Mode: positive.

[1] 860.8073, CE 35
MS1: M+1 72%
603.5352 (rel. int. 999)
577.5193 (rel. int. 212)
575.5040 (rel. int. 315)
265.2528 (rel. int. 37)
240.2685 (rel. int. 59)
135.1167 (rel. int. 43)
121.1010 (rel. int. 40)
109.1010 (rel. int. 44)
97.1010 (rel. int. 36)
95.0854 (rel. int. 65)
Ion C55H106NO5+, likely [M+NH4]+ of C55H102O5; structure open. Estimated probability 0.98. Observed at 13.5 min.
Annotated peaks: 603.5352 C39H71O4+; 577.5193 C37H69O4+; 575.5040 C37H67O4+; 240.2685 C16H34N+; 135.1167 C10H15+; 121.1010 C9H13+; 109.1010 C8H13+; 95.0854 C7H11+

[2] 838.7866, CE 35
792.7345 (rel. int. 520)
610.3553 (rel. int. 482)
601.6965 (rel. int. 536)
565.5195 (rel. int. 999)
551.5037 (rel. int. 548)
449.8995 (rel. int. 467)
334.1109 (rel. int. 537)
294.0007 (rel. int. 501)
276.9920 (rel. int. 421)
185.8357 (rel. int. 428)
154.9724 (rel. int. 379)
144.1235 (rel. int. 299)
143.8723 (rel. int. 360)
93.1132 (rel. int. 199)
[M+NH4]+ of TG 49:0, C52H100O6 (rule-based lipid annotation). Observed at 14.9 min.
Annotated peaks: 565.5195 C36H69O4+; 551.5037 C35H67O4+

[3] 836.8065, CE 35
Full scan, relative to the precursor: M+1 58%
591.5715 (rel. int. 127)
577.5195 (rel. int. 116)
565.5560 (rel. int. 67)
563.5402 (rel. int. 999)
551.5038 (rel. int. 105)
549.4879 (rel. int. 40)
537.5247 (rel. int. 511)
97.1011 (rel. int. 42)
Tentative composition C53H106NO5+. Observed at 13.6 min.
Annotated peaks: 591.5715 C39H75O3+; 565.5560 C37H73O3+; 563.5402 C37H71O3+; 551.5038 C35H67O4+; 537.5247 C35H69O3+; 97.1011 C7H13+

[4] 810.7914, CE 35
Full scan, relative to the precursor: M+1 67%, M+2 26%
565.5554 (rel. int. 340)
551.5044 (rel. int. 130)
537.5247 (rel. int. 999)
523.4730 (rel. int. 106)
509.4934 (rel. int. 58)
Tentative composition C51H104NO5+. Observed at 13.7 min.
Annotated peaks: 565.5554 C37H73O3+; 537.5247 C35H69O3+; 509.4934 C33H65O3+

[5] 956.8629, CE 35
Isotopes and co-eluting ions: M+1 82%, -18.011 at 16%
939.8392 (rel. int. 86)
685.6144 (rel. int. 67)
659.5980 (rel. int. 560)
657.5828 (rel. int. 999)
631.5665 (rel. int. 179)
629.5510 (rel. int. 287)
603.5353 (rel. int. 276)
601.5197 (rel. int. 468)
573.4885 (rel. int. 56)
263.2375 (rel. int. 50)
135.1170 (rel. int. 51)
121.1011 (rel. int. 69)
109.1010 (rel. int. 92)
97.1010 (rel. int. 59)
Lipid: TG 58:4 (C61H110O6, [M+NH4]+). Observed at 13.4 min.
Annotated peaks: 939.8392 C61H111O6+ loss of NH3; 685.6144 C45H81O4+; 659.5980 C43H79O4+; 657.5828 C43H77O4+; 631.5665 C41H75O4+; 629.5510 C41H73O4+; 603.5353 C39H71O4+; 601.5197 C39H69O4+; 573.4885 C37H65O4+; 263.2375 C18H31O+; 135.1170 C10H15+; 121.1011 C9H13+; 109.1010 C8H13+; 97.1010 C7H13+

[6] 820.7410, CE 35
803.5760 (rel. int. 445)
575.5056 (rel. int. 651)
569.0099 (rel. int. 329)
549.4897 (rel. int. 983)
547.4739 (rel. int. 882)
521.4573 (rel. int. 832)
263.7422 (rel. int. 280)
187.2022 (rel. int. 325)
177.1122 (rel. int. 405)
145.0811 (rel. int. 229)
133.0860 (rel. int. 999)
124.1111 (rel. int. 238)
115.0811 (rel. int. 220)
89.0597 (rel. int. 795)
Composition C51H98NO6+; not identified further. Estimated probability 0.99. Observed at 14.2 min.
Annotated peaks: 575.5056 C37H67O4+; 549.4897 C35H65O4+; 547.4739 C35H63O4+; 521.4573 C33H61O4+

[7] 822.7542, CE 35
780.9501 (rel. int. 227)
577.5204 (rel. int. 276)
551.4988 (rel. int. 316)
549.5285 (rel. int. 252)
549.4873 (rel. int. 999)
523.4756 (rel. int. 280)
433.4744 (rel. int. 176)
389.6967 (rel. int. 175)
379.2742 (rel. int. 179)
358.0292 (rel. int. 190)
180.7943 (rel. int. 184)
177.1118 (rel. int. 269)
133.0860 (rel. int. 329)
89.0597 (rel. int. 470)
Ion C51H100NO6+, likely [M+NH4]+ of C51H96O6; structure open. Class: Glycerolipids. Estimated probability 0.94. Observed at 13.5 min.
Annotated peaks: 577.5204 C37H69O4+; 549.4873 C35H65O4+

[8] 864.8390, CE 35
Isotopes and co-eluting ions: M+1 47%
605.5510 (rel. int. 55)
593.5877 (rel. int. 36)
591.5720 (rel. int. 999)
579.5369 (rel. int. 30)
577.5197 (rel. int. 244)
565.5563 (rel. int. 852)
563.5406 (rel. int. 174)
Tentative composition C55H110NO5+. Observed at 14.2 min.
Annotated peaks: 591.5720 C39H75O3+; 565.5563 C37H73O3+; 563.5406 C37H71O3+

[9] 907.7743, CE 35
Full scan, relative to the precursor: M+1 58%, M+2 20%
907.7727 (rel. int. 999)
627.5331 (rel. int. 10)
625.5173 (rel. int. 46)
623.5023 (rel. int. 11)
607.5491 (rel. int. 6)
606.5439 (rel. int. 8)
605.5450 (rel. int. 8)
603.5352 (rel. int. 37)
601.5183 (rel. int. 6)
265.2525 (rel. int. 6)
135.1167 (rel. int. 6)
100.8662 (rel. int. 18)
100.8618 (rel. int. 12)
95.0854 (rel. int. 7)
Tentative composition C57H104NaO6+. Observed at 13.0 min.
Annotated peaks: 907.7727 precursor; 623.5023 C39H68NaO4+; 603.5352 C39H71O4+; 265.2525 C18H33O+; 135.1167 C10H15+; 95.0854 C7H11+

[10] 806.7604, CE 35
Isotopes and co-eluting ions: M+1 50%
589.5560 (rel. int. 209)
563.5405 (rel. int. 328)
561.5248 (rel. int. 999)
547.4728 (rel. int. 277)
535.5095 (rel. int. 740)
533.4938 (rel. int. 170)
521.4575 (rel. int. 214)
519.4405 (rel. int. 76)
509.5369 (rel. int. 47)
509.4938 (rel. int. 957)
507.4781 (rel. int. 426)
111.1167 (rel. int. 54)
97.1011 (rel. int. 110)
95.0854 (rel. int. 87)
Tentative composition C51H100NO5+. Observed at 12.7 min.
Annotated peaks: 589.5560 C39H73O3+; 563.5405 C37H71O3+; 561.5248 C37H69O3+; 535.5095 C35H67O3+; 533.4938 C35H65O3+; 521.4575 C33H61O4+; 509.4938 C33H65O3+; 507.4781 C33H63O3+; 111.1167 C8H15+; 97.1011 C7H13+; 95.0854 C7H11+

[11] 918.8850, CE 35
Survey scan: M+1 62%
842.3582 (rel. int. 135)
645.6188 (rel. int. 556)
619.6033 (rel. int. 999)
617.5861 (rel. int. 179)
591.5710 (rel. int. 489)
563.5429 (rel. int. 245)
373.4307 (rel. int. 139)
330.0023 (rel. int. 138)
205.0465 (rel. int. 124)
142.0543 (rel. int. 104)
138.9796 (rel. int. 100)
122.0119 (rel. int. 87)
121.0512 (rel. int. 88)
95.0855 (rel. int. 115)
Tentative composition C59H116NO5+. Observed at 14.5 min.
Annotated peaks: 645.6188 C43H81O3+; 619.6033 C41H79O3+; 617.5861 C41H77O3+; 591.5710 C39H75O3+; 95.0855 C7H11+

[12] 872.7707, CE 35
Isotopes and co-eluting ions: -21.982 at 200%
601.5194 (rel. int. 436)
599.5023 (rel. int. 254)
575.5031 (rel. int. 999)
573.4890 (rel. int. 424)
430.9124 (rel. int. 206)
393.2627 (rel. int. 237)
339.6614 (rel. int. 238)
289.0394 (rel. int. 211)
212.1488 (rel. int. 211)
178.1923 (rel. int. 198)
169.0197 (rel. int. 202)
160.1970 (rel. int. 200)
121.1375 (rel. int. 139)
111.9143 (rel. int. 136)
No confident match or formula. Observed at 14.7 min.

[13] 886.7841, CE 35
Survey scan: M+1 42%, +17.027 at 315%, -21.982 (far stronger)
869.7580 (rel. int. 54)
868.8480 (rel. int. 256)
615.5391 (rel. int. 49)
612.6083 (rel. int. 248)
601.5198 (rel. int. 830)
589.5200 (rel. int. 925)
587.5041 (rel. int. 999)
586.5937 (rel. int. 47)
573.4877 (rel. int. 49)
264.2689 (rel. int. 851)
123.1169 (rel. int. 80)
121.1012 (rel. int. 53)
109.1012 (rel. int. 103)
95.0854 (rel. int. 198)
Composition C56H104NO6+; not identified further. Class: Glycerolipids. Estimated probability 0.99. Observed at 12.7 min.
Annotated peaks: 869.7580 C56H101O6+ loss of NH3; 612.6083 C42H78NO+; 601.5198 C39H69O4+; 589.5200 C38H69O4+; 587.5041 C38H67O4+; 586.5937 C40H76NO+; 573.4877 C37H65O4+; 264.2689 C18H34N+; 123.1169 C9H15+; 121.1012 C9H13+; 109.1012 C8H13+; 95.0854 C7H11+

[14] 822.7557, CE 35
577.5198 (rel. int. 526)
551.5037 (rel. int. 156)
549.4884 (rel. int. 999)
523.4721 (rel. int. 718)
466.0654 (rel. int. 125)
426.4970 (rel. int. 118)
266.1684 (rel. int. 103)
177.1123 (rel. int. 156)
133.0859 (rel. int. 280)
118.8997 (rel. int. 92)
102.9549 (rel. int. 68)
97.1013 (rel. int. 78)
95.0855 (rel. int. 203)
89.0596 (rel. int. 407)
Ion C51H100NO6+, likely [M+NH4]+ of C51H96O6; structure open. Estimated probability 0.99. Observed at 13.9 min.
Annotated peaks: 577.5198 C37H69O4+; 551.5037 C35H67O4+; 549.4884 C35H65O4+; 523.4721 C33H63O4+; 97.1013 C7H13+; 95.0855 C7H11+

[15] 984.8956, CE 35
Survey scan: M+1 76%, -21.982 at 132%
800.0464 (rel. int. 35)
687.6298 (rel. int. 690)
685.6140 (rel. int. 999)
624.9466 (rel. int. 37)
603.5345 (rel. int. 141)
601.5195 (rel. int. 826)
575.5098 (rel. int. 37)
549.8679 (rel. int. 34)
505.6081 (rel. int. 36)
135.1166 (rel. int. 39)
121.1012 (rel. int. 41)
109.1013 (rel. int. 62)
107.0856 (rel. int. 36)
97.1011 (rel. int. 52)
Ion C63H118NO6+, likely [M+NH4]+ of C63H114O6; structure open. Class: Glycerolipids. Estimated probability 0.96. Observed at 13.8 min.
Annotated peaks: 687.6298 C45H83O4+; 685.6140 C45H81O4+; 603.5345 C39H71O4+; 601.5195 C39H69O4+; 121.1012 C9H13+; 109.1013 C8H13+; 97.1011 C7H13+

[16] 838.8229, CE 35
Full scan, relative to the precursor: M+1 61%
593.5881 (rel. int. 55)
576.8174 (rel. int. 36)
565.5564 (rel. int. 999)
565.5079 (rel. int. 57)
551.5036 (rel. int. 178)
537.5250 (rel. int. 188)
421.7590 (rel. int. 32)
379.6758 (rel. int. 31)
Tentative composition C53H108NO5+. Observed at 14.1 min.
Annotated peaks: 593.5881 C39H77O3+; 565.5564 C37H73O3+; 537.5250 C35H69O3+

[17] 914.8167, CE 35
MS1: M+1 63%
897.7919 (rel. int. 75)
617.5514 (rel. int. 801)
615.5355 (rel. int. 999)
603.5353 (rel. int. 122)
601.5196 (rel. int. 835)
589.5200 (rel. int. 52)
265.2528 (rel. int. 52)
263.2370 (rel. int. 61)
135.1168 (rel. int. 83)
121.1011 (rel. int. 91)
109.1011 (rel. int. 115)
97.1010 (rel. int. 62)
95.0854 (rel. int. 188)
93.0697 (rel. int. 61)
Level 3: TG 55:4 | C58H104O6 | [M+NH4]+. Sum composition; the individual chains are not resolved. Observed at 12.7 min.
Annotated peaks: 897.7919 C58H105O6+ loss of NH3; 617.5514 C40H73O4+; 615.5355 C40H71O4+; 603.5353 C39H71O4+; 601.5196 C39H69O4+; 589.5200 C38H69O4+; 265.2528 C18H33O+; 263.2370 C18H31O+; 135.1168 C10H15+; 121.1011 C9H13+; 109.1011 C8H13+; 97.1010 C7H13+; 95.0854 C7H11+; 93.0697 C7H9+

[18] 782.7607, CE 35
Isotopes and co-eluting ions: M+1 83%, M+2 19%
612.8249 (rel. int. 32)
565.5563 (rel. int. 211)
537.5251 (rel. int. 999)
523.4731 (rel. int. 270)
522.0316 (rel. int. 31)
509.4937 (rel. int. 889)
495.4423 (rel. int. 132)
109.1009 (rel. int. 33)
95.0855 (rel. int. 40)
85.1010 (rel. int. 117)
Ion C49H100NO5+, likely [M+NH4]+ of C49H96O5; structure open. Estimated probability 0.96. Observed at 13.2 min.
Annotated peaks: 565.5563 C37H73O3+; 537.5251 C35H69O3+; 509.4937 C33H65O3+; 95.0855 C7H11+; 85.1010 C6H13+

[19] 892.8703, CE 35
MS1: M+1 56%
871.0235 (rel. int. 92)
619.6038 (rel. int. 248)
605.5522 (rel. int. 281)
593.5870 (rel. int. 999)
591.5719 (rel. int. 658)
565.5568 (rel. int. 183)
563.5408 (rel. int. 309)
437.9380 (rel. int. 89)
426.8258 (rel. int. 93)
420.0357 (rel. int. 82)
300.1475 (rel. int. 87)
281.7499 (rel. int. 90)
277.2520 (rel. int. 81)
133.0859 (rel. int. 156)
Tentative composition C57H114NO5+. Observed at 14.6 min.
Annotated peaks: 619.6038 C41H79O3+; 593.5870 C39H77O3+; 591.5719 C39H75O3+; 565.5568 C37H73O3+; 563.5408 C37H71O3+; 277.2520 C19H33O+

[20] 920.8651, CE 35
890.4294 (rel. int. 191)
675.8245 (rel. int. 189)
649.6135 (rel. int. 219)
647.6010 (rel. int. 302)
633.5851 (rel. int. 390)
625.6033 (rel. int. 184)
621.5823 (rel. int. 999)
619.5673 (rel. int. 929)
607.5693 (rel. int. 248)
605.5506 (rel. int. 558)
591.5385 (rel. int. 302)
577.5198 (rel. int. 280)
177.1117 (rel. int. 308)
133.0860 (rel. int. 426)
Ion C58H114NO6+, likely [M+NH4]+ of C58H110O6; structure open. Class: Glycerolipids. Estimated probability 0.98. Observed at 14.1 min.
Annotated peaks: 649.6135 C42H81O4+; 621.5823 C40H77O4+; 619.5673 C40H75O4+; 605.5506 C39H73O4+; 577.5198 C37H69O4+

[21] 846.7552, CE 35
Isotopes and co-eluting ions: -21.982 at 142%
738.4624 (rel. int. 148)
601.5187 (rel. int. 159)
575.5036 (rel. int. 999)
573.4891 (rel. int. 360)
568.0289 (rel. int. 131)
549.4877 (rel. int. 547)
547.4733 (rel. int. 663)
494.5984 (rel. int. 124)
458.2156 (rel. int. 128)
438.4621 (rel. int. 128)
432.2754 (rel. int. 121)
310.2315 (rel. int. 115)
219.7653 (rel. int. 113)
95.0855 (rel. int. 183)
Ion C53H100NO6+, likely [M+NH4]+ of C53H96O6; structure open. Estimated probability 0.93. Observed at 13.7 min.
Annotated peaks: 601.5187 C39H69O4+; 575.5036 C37H67O4+; 573.4891 C37H65O4+; 549.4877 C35H65O4+; 547.4733 C35H63O4+; 95.0855 C7H11+

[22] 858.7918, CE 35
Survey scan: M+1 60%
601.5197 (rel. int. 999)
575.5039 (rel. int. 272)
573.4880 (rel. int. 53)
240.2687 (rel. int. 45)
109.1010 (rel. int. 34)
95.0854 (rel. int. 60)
Ion C55H104NO5+, likely [M+NH4]+ of C55H100O5; structure open. Estimated probability 0.92. Observed at 13.0 min.
Annotated peaks: 601.5197 C39H69O4+; 575.5039 C37H67O4+; 573.4880 C37H65O4+; 240.2687 C16H34N+; 95.0854 C7H11+

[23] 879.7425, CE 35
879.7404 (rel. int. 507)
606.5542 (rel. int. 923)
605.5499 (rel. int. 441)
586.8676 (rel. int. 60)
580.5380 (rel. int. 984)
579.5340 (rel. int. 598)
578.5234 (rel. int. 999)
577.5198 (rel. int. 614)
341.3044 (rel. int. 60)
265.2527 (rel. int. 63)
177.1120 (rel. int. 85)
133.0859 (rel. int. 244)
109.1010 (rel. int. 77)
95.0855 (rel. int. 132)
Tentative composition C55H100NaO6+. Observed at 13.5 min.
Annotated peaks: 879.7404 precursor; 577.5198 C37H69O4+; 341.3044 C21H41O3+; 265.2527 C18H33O+; 109.1010 C8H13+; 95.0855 C7H11+

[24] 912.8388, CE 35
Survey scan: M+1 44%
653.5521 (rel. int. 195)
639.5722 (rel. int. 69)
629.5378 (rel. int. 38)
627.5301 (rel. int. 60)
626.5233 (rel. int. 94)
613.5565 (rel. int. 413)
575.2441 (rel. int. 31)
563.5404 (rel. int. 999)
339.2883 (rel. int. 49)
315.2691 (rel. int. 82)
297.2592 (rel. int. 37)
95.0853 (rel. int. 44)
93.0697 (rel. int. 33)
Ion C59H110NO5+, likely [M+NH4]+ of C59H106O5; structure open. Estimated probability 0.98. Observed at 13.4 min.
Annotated peaks: 639.5722 C43H75O3+; 613.5565 C41H73O3+; 563.5404 C37H71O3+; 339.2883 C21H39O3+; 315.2691 C22H35O+; 95.0853 C7H11+

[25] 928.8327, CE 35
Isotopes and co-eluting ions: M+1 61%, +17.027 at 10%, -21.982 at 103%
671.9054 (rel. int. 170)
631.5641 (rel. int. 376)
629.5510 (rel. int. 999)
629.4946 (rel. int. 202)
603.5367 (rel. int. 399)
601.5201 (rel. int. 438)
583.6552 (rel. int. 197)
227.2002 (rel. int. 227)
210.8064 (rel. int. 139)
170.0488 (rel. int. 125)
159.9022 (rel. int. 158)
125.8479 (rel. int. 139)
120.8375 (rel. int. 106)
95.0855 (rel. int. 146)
Ion C59H110NO6+, likely [M+NH4]+ of C59H106O6; structure open. Estimated probability 1.00. Observed at 14.0 min.
Annotated peaks: 631.5641 C41H75O4+; 629.5510 C41H73O4+; 603.5367 C39H71O4+; 601.5201 C39H69O4+; 227.2002 C14H27O2+; 95.0855 C7H11+

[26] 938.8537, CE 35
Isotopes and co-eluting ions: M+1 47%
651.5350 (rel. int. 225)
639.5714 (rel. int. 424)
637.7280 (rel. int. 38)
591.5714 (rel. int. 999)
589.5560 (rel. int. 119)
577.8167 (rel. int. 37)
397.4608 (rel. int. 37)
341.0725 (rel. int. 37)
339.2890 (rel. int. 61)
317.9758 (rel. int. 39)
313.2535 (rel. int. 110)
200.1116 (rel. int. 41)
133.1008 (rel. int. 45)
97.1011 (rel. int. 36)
Tentative composition C61H112NO5+. Observed at 13.5 min.
Annotated peaks: 639.5714 C43H75O3+; 591.5714 C39H75O3+; 589.5560 C39H73O3+; 339.2890 C21H39O3+; 313.2535 C22H33O+

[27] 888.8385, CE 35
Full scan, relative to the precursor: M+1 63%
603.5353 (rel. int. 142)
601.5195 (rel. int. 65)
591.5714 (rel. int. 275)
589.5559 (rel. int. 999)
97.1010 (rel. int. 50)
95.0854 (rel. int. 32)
Tentative composition C57H110NO5+. Observed at 13.7 min.
Annotated peaks: 603.5353 C39H71O4+; 591.5714 C39H75O3+; 589.5559 C39H73O3+; 97.1010 C7H13+

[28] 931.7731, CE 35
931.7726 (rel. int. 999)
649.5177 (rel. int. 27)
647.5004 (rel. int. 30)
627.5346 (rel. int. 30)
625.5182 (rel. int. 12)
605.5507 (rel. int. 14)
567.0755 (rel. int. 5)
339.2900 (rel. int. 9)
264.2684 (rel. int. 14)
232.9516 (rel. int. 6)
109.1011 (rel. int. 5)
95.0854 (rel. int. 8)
Ion C59H104NaO6+, likely [M+Na]+ of C59H104O6; structure open. Estimated probability 0.96. Observed at 12.8 min.
Annotated peaks: 931.7726 precursor; 647.5004 C41H68NaO4+; 605.5507 C39H73O4+; 339.2900 C21H39O3+; 109.1011 C8H13+; 95.0854 C7H11+

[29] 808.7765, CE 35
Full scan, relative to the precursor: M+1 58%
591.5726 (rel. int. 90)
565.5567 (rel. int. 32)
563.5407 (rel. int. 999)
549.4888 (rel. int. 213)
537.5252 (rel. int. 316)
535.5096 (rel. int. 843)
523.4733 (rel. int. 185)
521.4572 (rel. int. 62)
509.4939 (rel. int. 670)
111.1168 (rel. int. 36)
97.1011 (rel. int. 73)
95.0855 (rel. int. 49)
Tentative composition C51H102NO5+. Observed at 13.2 min.
Annotated peaks: 591.5726 C39H75O3+; 563.5407 C37H71O3+; 537.5252 C35H69O3+; 535.5096 C35H67O3+; 523.4733 C33H63O4+; 509.4939 C33H65O3+; 97.1011 C7H13+; 95.0855 C7H11+

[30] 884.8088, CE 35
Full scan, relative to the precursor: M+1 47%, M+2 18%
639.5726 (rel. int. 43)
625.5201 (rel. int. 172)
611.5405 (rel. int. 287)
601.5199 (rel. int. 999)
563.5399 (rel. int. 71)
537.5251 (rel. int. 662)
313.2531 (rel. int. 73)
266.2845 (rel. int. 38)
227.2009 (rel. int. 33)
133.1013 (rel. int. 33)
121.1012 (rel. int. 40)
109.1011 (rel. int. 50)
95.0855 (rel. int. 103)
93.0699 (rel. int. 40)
Ion C57H106NO5+, likely [M+NH4]+ of C57H102O5; structure open. Estimated probability 0.92. Observed at 13.0 min.
Annotated peaks: 639.5726 C43H75O3+; 611.5405 C41H71O3+; 601.5199 C39H69O4+; 563.5399 C37H71O3+; 537.5251 C35H69O3+; 313.2531 C22H33O+; 121.1012 C9H13+; 109.1011 C8H13+; 95.0855 C7H11+

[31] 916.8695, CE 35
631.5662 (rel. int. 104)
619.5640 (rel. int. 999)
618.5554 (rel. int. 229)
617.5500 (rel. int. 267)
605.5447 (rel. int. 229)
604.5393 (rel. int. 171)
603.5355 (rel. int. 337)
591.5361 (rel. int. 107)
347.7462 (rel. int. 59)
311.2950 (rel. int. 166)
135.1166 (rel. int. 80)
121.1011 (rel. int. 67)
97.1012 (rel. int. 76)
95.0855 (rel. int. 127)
Ion C59H114NO5+, likely [M+NH4]+ of C59H110O5; structure open. Estimated probability 0.98. Observed at 14.0 min.
Annotated peaks: 631.5662 C41H75O4+; 619.5640 C40H75O4+; 617.5500 C40H73O4+; 603.5355 C39H71O4+; 591.5361 C38H71O4+; 311.2950 C20H39O2+; 135.1166 C10H15+; 121.1011 C9H13+; 97.1012 C7H13+; 95.0855 C7H11+

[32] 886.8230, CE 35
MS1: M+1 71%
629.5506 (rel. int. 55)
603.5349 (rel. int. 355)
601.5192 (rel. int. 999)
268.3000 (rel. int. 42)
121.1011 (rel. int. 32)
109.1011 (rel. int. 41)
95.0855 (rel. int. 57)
Ion C57H108NO5+, likely [M+NH4]+ of C57H104O5; structure open. Estimated probability 0.95. Observed at 13.6 min.
Annotated peaks: 629.5506 C41H73O4+; 603.5349 C39H71O4+; 601.5192 C39H69O4+; 268.3000 C18H38N+; 109.1011 C8H13+; 95.0855 C7H11+

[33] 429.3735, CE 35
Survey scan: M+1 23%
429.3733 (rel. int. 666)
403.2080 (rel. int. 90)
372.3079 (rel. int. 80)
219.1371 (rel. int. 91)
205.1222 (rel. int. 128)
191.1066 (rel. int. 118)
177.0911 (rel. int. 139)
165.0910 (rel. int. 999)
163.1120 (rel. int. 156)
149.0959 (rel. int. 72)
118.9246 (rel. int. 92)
Composition C29H49O2+; not identified further. Class: Prenol lipids. Estimated probability 0.98. Observed at 13.7 min.
Annotated peaks: 429.3733 precursor; 219.1371 C14H19O2+; 205.1222 C13H17O2+; 191.1066 C12H15O2+; 177.0911 C11H13O2+; 165.0910 C10H13O2+; 163.1120 C11H15O+; 149.0959 C10H13O+

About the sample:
Sample origin: Homo sapiens
Instrument: Obitrap ID-X Tribrid
Study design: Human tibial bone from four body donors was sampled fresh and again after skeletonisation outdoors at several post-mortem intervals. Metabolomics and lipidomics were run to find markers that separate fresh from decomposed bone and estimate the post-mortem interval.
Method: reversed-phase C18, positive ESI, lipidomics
Decomposition stage: Fresh
Clinical group: deceased body donor
Time: 2-10 days (fresh, pre-placement)
Material: tibial bone
Title: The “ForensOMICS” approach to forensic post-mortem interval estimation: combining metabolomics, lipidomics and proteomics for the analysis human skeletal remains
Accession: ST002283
